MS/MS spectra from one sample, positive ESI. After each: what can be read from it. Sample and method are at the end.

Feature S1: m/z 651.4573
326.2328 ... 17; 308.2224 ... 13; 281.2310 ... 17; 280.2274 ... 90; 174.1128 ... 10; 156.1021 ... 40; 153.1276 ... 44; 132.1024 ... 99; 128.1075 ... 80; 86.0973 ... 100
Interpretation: Composition C36H63N2O8+; not identified further. Class: Carboxylic acids and derivatives. Retention time: 564 s.
Peak assignments: 86.0973 C5H12N+ | 128.1075 C7H14NO+ | 132.1024 C6H14NO2+ | 153.1276 C10H17O+ | 156.1021 C8H14NO2+ | 174.1128 C8H16NO3+ | 280.2274 C17H30NO2+ | 308.2224 C18H30NO3+ | 326.2328 C18H32NO4+
Chance of each structure for C18H31NO4 [2M+H]+: N-<9,10-dihydrojasmonoyl>-(S)-isoleucine, CCCCCC1C(=O)CCC1CC(=O)NC(C(=O)O)C(C)CC: 26% | other: 74%

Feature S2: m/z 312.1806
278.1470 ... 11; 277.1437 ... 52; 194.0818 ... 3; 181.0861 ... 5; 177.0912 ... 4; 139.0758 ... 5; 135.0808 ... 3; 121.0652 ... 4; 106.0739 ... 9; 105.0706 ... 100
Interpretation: Ion C16H26NO5+, likely [M+NH4]+ of C16H22O5; structure open. Retention time: 560 s.
Peak assignments: 105.0706 C8H9+ | 139.0758 C8H11O2+ | 177.0912 C11H13O2+ | 181.0861 C10H13O3+ | 277.1437 C16H21O4+ (loss of H2O + NH3)

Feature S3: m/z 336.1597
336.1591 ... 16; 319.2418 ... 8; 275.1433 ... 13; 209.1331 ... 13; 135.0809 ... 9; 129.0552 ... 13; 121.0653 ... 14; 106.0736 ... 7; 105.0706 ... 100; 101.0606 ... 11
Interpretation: Composition C21H22NO3+; not identified further. Retention time: 588 s.
Peak assignments: 101.0606 C5H9O2+ | 105.0706 C8H9+ | 121.0653 C8H9O+ | 129.0552 C6H9O3+ | 135.0809 C9H11O+ | 209.1331 C16H17+ | 275.1433 C20H19O+ (loss of CH3NO2) | 336.1591 precursor

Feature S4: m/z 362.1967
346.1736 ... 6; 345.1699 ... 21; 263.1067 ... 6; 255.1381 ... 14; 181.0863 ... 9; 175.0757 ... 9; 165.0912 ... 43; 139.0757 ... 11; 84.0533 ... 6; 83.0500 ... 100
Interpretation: Ion C20H28NO5+, likely [M+NH4]+ of C20H24O5; structure open. Retention time: 586 s.
Peak assignments: 83.0500 C5H7O+ | 139.0757 C8H11O2+ | 165.0912 C10H13O2+ | 175.0757 C11H11O2+ | 181.0863 C10H13O3+ | 255.1381 C17H19O2+ | 263.1067 C18H15O2+ (loss of C2H13NO3) | 345.1699 C20H25O5+ (loss of NH3)

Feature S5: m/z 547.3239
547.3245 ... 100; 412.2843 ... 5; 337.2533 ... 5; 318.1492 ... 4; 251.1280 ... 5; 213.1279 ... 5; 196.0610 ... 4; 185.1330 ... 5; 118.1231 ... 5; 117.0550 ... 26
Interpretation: Ion C29H48NaO8+, likely [M+Na]+ of C29H48O8; structure open. Class: Steroids and steroid derivatives. Another ion of the same compound would help confirm this. Retention time: 583 s.
Peak assignments: 117.0550 C5H9O3+ | 185.1330 C14H17+ | 213.1279 C15H17O+ | 251.1280 C14H19O4+ | 337.2533 C22H34NaO+ | 412.2843 C23H40O6+• | 547.3245 precursor

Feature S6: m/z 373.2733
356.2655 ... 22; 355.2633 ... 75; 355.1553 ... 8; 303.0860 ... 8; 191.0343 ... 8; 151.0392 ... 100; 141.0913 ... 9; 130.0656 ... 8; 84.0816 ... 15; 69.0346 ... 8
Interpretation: Level 4: C24H37O3+. Retention time: 571 s.
Peak assignments: 69.0346 C4H5O+ | 141.0913 C8H13O2+ | 151.0392 C8H7O3+ | 355.2633 C24H35O2+ (loss of H2O)

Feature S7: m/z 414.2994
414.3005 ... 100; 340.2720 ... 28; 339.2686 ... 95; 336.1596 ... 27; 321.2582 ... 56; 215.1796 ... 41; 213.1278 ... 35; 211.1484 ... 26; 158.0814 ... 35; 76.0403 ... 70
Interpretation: Composition C26H40NO3+; not identified further. Class: Steroids and steroid derivatives. May be an in-source fragment. Retention time: 567 s.
Peak assignments: 76.0403 C2H6NO2+ | 158.0814 C7H12NO3+ | 211.1484 C16H19+ | 213.1278 C15H17O+ | 215.1796 C16H23+ | 321.2582 C24H33+ (loss of C2H7NO3) | 339.2686 C24H35O+ (loss of C2H5NO2) | 414.3005 precursor

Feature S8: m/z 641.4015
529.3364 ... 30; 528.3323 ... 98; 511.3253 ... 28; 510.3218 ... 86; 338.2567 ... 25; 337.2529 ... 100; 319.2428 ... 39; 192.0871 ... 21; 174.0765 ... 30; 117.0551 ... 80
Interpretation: Ion C33H57N2O10+, likely [M+NH4]+ of C33H53NO10; structure open. Retention time: 588 s.
Peak assignments: 117.0551 C5H9O3+ | 174.0765 C7H12NO4+ | 192.0871 C7H14NO5+ | 319.2428 C24H31+ | 337.2529 C24H33O+ | 510.3218 C31H44NO5+ | 528.3323 C31H46NO6+

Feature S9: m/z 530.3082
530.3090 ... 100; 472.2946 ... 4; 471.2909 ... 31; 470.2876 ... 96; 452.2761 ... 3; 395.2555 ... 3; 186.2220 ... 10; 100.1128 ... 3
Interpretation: Ion C28H45NNaO7+, likely [M+Na]+ of C28H45NO7; structure open. Class: Steroids and steroid derivatives. Retention time: 553 s.
Peak assignments: 186.2220 C12H28N+ | 470.2876 C26H41NNaO5+ (loss of C2H4O2) | 530.3090 precursor

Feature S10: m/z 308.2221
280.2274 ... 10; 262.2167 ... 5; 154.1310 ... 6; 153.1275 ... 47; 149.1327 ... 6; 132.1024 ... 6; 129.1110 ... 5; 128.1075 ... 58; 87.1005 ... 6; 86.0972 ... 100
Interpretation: Composition C18H30NO3+; not identified further. Class: Carboxylic acids and derivatives. Retention time: 563 s.
Peak assignments: 86.0972 C5H12N+ | 128.1075 C7H14NO+ | 132.1024 C6H14NO2+ | 149.1327 C11H17+ | 153.1275 C10H17O+ | 262.2167 C17H28NO+ (loss of CH2O2) | 280.2274 C17H30NO2+ (loss of CO)

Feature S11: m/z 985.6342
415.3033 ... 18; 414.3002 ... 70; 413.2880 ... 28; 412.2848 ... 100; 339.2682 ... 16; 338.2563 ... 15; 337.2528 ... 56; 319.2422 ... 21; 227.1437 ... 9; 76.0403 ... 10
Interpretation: No confident match or formula. Retention time: 569 s.

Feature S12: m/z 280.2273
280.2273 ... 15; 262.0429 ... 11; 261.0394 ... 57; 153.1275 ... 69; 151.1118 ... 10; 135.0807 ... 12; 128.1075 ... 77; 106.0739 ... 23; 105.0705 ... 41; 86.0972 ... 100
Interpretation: Composition C17H30NO2+; not identified further. Retention time: 562 s.
Peak assignments: 86.0972 C5H12N+ | 105.0705 C8H9+ | 128.1075 C7H14NO+ | 135.0807 C9H11O+ | 151.1118 C10H15O+ | 153.1275 C10H17O+ | 280.2273 precursor

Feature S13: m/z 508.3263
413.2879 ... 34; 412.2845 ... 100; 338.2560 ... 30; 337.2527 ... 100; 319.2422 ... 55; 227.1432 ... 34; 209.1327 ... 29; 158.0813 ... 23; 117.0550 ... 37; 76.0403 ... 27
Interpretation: Ion C28H46NO7+, likely [M+H]+ of C28H45NO7; structure open. Class: Steroids and steroid derivatives. Retention time: 551 s.
Peak assignments: 76.0403 C2H6NO2+ | 117.0550 C5H9O3+ | 158.0813 C7H12NO3+ | 209.1327 C16H17+ | 227.1432 C16H19O+ | 412.2845 C26H38NO3+ (loss of C2H8O4)

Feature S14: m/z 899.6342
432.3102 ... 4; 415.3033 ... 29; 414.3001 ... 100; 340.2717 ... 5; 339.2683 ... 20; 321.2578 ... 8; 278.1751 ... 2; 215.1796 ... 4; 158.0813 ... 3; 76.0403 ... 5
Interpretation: Composition C52H87N2O10+; not identified further. Class: Steroids and steroid derivatives. Retention time: 567 s.
Peak assignments: 76.0403 C2H6NO2+ | 321.2578 C24H33+ | 339.2683 C24H35O+ | 414.3001 C26H40NO3+
Chance of each structure for C26H43NO5 [2M+H]+: glycodeoxycholic acid, CC(CCC(=O)NCC(=O)O)C1CCC2C3CCC4CC(O)CCC4(C)C3CC(O)C12C: 30% | Glycoursodeoxycholic acid, CC(CCC(=O)NCC(=O)O)C1CCC2C3C(O)CC4CC(O)CCC4(C)C3CCC12C: 29% | Glycohyodeoxycholic acid, CC(CCC(=O)NCC(=O)O)C1CCC2C3CC(O)C4CC(O)CCC4(C)C3CCC12C: 4% | other: 37%

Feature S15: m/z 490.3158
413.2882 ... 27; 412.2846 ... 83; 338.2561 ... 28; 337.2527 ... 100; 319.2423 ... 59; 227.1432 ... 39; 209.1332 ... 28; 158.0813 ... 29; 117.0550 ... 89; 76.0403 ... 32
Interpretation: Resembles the [M+H-H2O]+ spectrum of glycocholic acid (CC(CCC(=O)NCC(=O)O)C1CCC2C3C(O)CC4CC(O)CCC4(C)C3CC(O)C12C, m/z 448.3057); the precursor differs by +C2H2O. Ion formula C28H44NO6+. Treat the relationship as a lead only. Retention time: 552 s.
Peak assignments: 76.0403 C2H6NO2+ | 158.0813 C7H12NO3+ | 209.1332 C16H17+ | 227.1432 C16H19O+ | 337.2527 C24H33O+ | 412.2846 C26H38NO3+ (loss of C2H6O3)

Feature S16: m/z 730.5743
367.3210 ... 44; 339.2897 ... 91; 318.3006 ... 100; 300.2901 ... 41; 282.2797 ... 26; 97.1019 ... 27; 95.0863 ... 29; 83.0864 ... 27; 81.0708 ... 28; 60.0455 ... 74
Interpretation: Composition C41H81NO7P+; not identified further. Class: Glycerophospholipids. Retention time: 579 s.
Peak assignments: 60.0455 C2H6NO+ | 81.0708 C6H9+ | 83.0864 C6H11+ | 95.0863 C7H11+ | 97.1019 C7H13+ | 282.2797 C18H36NO+ | 300.2901 C18H38NO2+ | 318.3006 C18H40NO3+ | 339.2897 C21H39O3+ | 367.3210 C23H43O3+

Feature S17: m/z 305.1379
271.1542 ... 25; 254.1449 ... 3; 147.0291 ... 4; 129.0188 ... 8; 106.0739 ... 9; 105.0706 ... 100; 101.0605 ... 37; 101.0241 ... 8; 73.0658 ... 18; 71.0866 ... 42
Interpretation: Composition C17H21O5+; not identified further. Retention time: 570 s.
Peak assignments: 71.0866 C5H11+ | 73.0658 C4H9O+ | 101.0241 C4H5O3+ | 101.0605 C5H9O2+ | 105.0706 C8H9+ | 129.0188 C5H5O4+ | 147.0291 C5H7O5+

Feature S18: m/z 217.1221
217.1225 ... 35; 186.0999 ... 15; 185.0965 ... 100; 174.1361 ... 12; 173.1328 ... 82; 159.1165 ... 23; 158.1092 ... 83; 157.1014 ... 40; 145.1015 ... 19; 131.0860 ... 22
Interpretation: Composition C14H17O2+; not identified further. Retention time: 551 s.
Peak assignments: 131.0860 C10H11+ (loss of C4H6O2) | 145.1015 C11H13+ (loss of C3H4O2) | 157.1014 C12H13+ (loss of C2H4O2) | 158.1092 C12H14+• | 159.1165 C12H15+ (loss of C2H2O2) | 173.1328 C13H17+ (loss of CO2) | 185.0965 C13H13O+ (loss of CH4O) | 217.1225 precursor

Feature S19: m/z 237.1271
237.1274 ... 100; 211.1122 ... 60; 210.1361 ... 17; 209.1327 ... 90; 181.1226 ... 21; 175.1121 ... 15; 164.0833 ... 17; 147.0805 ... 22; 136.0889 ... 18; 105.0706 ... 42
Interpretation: Tentative composition C17H17O+. May be an in-source fragment. Retention time: 550 s.
Peak assignments: 105.0706 C8H9+ | 136.0889 C9H12O+• | 147.0805 C10H11O+ (loss of C7H6) | 209.1327 C16H17+ (loss of CO) | 211.1122 C15H15O+ (loss of C2H2) | 237.1274 precursor

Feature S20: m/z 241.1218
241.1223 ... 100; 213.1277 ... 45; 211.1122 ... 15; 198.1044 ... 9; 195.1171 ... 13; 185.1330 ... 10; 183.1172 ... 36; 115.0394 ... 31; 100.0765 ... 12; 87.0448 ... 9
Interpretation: Composition C16H17O2+; not identified further. Retention time: 548 s.
Peak assignments: 87.0448 C4H7O2+ | 183.1172 C14H15+ (loss of C2H2O2) | 185.1330 C14H17+ (loss of C2O2) | 195.1171 C15H15+ (loss of CH2O2) | 198.1044 C14H14O+• | 211.1122 C15H15O+ (loss of CH2O) | 213.1277 C15H17O+ (loss of CO) | 241.1223 precursor

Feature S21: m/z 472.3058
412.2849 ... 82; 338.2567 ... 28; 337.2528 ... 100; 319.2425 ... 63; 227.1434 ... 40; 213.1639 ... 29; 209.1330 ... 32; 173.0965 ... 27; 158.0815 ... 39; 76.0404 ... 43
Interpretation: Level 3: related to the [M+H-2H2O]+ ion of glycocholic acid, CC(CCC(=O)NCC(=O)O)C1CCC2C3C(O)CC4CC(O)CCC4(C)C3CC(O)C12C, with +C2H2O (+42.0106 Da). That gives C28H42NO5+. Reads as an acetyl group added. Treat the relationship as a lead only. Retention time: 558 s.
Peak assignments: 76.0404 C2H6NO2+ | 158.0815 C7H12NO3+ | 173.0965 C12H13O+ | 209.1330 C16H17+ | 213.1639 C16H21+ | 227.1434 C16H19O+ | 319.2425 C24H31+ | 337.2528 C24H33O+ | 412.2849 C26H38NO3+ (loss of C2H4O2)

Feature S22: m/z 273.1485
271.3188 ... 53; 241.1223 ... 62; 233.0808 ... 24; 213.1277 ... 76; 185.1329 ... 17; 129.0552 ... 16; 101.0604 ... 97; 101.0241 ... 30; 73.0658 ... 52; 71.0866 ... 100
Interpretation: Composition C17H21O3+; not identified further. Retention time: 580 s.
Peak assignments: 71.0866 C5H11+ | 73.0658 C4H9O+ | 101.0241 C4H5O3+ | 101.0604 C5H9O2+ | 129.0552 C6H9O3+ | 185.1329 C14H17+ (loss of C3H4O3) | 213.1277 C15H17O+ (loss of C2H4O2) | 241.1223 C16H17O2+ (loss of CH4O)

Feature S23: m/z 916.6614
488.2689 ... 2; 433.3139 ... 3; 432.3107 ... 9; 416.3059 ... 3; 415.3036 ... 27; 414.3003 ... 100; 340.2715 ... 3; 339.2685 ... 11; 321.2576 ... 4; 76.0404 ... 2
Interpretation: Composition C52H90N3O10+; not identified further. Another ion of the same compound would help confirm this. Retention time: 569 s.
Peak assignments: 339.2685 C24H35O+ | 414.3003 C26H40NO3+

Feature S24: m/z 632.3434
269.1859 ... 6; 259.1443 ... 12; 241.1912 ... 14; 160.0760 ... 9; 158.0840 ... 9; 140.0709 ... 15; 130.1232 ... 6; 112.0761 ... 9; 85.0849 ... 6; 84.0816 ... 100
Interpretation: Ion C35H46N5O6+, likely [M+H]+ of C35H45N5O6; structure open. Class: Carboxylic acids and derivatives. Retention time: 576 s.
Peak assignments: 84.0816 C5H10N+ | 112.0761 C6H10NO+ | 130.1232 C7H16NO+ | 140.0709 C7H10NO2+ | 160.0760 C10H10NO+ | 241.1912 C13H25N2O2+ | 259.1443 C15H19N2O2+ | 269.1859 C14H25N2O3+
Chance of each structure for C35H45N5O6 [M+H]+: COn1cc(CC2NC(=O)C(CCCCCCO)NC(=O)C3CCCCN3C(=O)C(Cc3ccccc3)NC2=O)c2ccccc21: 26% | other: 74%

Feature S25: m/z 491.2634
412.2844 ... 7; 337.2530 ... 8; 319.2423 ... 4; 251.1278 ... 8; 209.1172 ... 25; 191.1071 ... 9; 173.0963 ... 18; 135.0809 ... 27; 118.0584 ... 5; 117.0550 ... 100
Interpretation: Ion C27H39O8+, likely [M+H]+ of C27H38O8; structure open. Class: Benzene and substituted derivatives. Retention time: 563 s.
Peak assignments: 117.0550 C5H9O3+ | 135.0809 C9H11O+ | 173.0963 C12H13O+ | 191.1071 C12H15O2+ | 209.1172 C12H17O3+ | 251.1278 C14H19O4+ | 319.2423 C24H31+ | 337.2530 C24H33O+

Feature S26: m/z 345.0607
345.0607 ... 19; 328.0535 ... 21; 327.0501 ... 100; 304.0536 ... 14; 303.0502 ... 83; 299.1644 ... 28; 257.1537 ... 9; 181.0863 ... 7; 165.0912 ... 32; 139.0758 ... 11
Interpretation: Ion C17H13O8+, likely [M+H]+ of C17H12O8; structure open. Retention time: 565 s.
Peak assignments: 303.0502 C15H11O7+ (loss of C2H2O) | 327.0501 C17H11O7+ (loss of H2O) | 345.0607 precursor

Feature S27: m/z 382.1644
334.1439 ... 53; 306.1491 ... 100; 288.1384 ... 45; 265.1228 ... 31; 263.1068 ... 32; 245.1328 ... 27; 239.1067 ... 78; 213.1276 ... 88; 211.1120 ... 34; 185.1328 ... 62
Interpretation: Composition C22H24NO5+; not identified further. Retention time: 572 s.
Peak assignments: 185.1328 C14H17+ | 211.1120 C15H15O+ | 213.1276 C15H17O+ | 239.1067 C16H15O2+ | 245.1328 C19H17+ | 263.1068 C18H15O2+ | 265.1228 C18H17O2+ | 288.1384 C20H18NO+ (loss of C2H6O4) | 306.1491 C20H20NO2+ (loss of C2H4O3) | 334.1439 C21H20NO3+ (loss of CH4O2)

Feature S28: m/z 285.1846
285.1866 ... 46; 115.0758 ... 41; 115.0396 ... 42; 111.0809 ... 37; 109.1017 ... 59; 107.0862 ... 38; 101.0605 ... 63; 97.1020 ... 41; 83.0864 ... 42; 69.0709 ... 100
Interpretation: Precursor ion composition C19H25O2+; no structure assigned. Retention time: 565 s.
Peak assignments: 69.0709 C5H9+ | 83.0864 C6H11+ | 97.1020 C7H13+ | 101.0605 C5H9O2+ | 107.0862 C8H11+ | 109.1017 C8H13+ | 111.0809 C7H11O+ | 115.0758 C6H11O2+ | 285.1866 precursor

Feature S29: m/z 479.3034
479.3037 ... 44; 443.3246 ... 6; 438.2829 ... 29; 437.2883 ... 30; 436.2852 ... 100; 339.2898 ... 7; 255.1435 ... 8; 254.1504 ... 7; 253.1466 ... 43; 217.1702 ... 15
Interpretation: No annotation. Retention time: 560 s.

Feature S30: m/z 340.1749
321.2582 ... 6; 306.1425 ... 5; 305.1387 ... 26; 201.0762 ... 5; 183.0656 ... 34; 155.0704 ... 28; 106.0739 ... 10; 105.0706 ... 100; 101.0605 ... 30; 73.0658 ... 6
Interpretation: Ion C17H26NO6+, likely [M+NH4]+ of C17H22O6; structure open. Retention time: 568 s.
Peak assignments: 73.0658 C4H9O+ | 101.0605 C5H9O2+ | 105.0706 C8H9+ | 155.0704 C8H11O3+ | 183.0656 C9H11O4+ | 201.0762 C9H13O5+ | 305.1387 C17H21O5+ (loss of H2O + NH3)

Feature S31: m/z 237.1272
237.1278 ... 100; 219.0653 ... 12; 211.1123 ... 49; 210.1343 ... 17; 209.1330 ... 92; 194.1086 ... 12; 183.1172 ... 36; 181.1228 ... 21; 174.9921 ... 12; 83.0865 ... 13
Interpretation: Tentative composition C17H17O+. Retention time: 577 s.
Peak assignments: 83.0865 C6H11+ | 183.1172 C14H15+ (loss of C3H2O) | 194.1086 C15H14+• | 209.1330 C16H17+ (loss of CO) | 211.1123 C15H15O+ (loss of C2H2) | 237.1278 precursor

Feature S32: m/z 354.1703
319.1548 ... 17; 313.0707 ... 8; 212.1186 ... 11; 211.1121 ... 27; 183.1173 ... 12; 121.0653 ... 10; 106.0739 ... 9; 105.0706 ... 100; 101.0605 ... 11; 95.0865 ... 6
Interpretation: Composition C21H24NO4+; not identified further. Another ion of the same compound would help confirm this. Retention time: 587 s.
Peak assignments: 95.0865 C7H11+ | 101.0605 C5H9O2+ | 105.0706 C8H9+ | 121.0653 C8H9O+ | 183.1173 C14H15+ | 211.1121 C15H15O+

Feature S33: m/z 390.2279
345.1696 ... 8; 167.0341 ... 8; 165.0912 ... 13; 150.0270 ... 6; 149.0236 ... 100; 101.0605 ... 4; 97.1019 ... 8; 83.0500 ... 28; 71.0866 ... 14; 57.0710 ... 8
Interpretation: Ion C22H32NO5+, likely [M+NH4]+ of C22H28O5; structure open. Retention time: 586 s.
Peak assignments: 57.0710 C4H9+ | 71.0866 C5H11+ | 83.0500 C5H7O+ | 97.1019 C7H13+ | 101.0605 C5H9O2+ | 149.0236 C8H5O3+ | 165.0912 C10H13O2+ | 167.0341 C8H7O4+ | 345.1696 C20H25O5+ (loss of C2H7N)

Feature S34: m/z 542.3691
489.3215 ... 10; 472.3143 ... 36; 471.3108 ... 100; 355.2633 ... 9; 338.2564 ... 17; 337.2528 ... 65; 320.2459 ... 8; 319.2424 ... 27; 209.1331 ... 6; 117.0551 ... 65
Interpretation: Ion C29H52NO8+, likely [M+NH4]+ of C29H48O8; structure open. Class: Steroids and steroid derivatives. Retention time: 582 s.
Peak assignments: 117.0551 C5H9O3+ | 209.1331 C16H17+ | 471.3108 C29H43O5+ (loss of H9NO3) | 489.3215 C29H45O6+ (loss of 2 H2O + NH3)

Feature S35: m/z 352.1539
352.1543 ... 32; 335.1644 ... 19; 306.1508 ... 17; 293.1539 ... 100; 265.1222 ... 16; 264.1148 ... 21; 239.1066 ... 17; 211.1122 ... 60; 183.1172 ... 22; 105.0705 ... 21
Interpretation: Composition C21H22NO4+; not identified further. Retention time: 575 s.
Peak assignments: 105.0705 C8H9+ | 183.1172 C14H15+ | 211.1122 C15H15O+ | 239.1066 C16H15O2+ | 264.1148 C18H16O2+• | 265.1222 C18H17O2+ (loss of C3H5NO2) | 293.1539 C20H21O2+ (loss of CHNO2) | 306.1508 C20H20NO2+ (loss of CH2O2) | 352.1543 precursor

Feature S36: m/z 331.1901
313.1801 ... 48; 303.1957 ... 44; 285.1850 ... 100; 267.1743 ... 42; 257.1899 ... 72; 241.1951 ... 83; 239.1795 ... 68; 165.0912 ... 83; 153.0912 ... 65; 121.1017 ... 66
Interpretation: The ion is best explained as C20H27O4+. Retention time: 564 s.
Peak assignments: 121.1017 C9H13+ | 153.0912 C9H13O2+ | 165.0912 C10H13O2+ | 239.1795 C18H23+ (loss of C2H4O4) | 241.1951 C18H25+ (loss of C2H2O4) | 257.1899 C18H25O+ (loss of C2H2O3) | 267.1743 C19H23O+ (loss of CH2O2 + H2O) | 285.1850 C19H25O2+ (loss of CH2O2) | 303.1957 C19H27O3+ (loss of CO) | 313.1801 C20H25O3+ (loss of H2O)

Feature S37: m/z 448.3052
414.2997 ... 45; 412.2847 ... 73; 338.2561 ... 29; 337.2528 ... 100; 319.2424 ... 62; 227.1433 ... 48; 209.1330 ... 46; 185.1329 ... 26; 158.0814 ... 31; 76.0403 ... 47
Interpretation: Composition C26H42NO5+; not identified further. Class: Steroids and steroid derivatives. Retention time: 553 s.
Peak assignments: 76.0403 C2H6NO2+ | 158.0814 C7H12NO3+ | 185.1329 C14H17+ | 209.1330 C16H17+ | 227.1433 C16H19O+ | 319.2424 C24H31+ | 337.2528 C24H33O+ | 412.2847 C26H38NO3+ (loss of 2 H2O)

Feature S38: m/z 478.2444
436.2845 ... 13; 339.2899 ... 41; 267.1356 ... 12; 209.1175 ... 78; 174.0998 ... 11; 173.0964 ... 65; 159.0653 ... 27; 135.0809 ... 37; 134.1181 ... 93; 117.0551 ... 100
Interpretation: Composition C25H36NO8+; not identified further. Class: Benzene and substituted derivatives. Retention time: 587 s.
Peak assignments: 117.0551 C5H9O3+ | 135.0809 C9H11O+ | 159.0653 C7H11O4+ | 173.0964 C12H13O+ | 209.1175 C12H17O3+

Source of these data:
Source: Fusarium fujikuroi
MS platform: Q Exactive
Sample metadata: material: culture extract; medium: low-nitrogen ICI medium (6 mM NH4NO3); treatment: unconditioned medium control
Dataset: Fusarium
Keywords: Co-Culture 10% ICI 100% ICI
Accession: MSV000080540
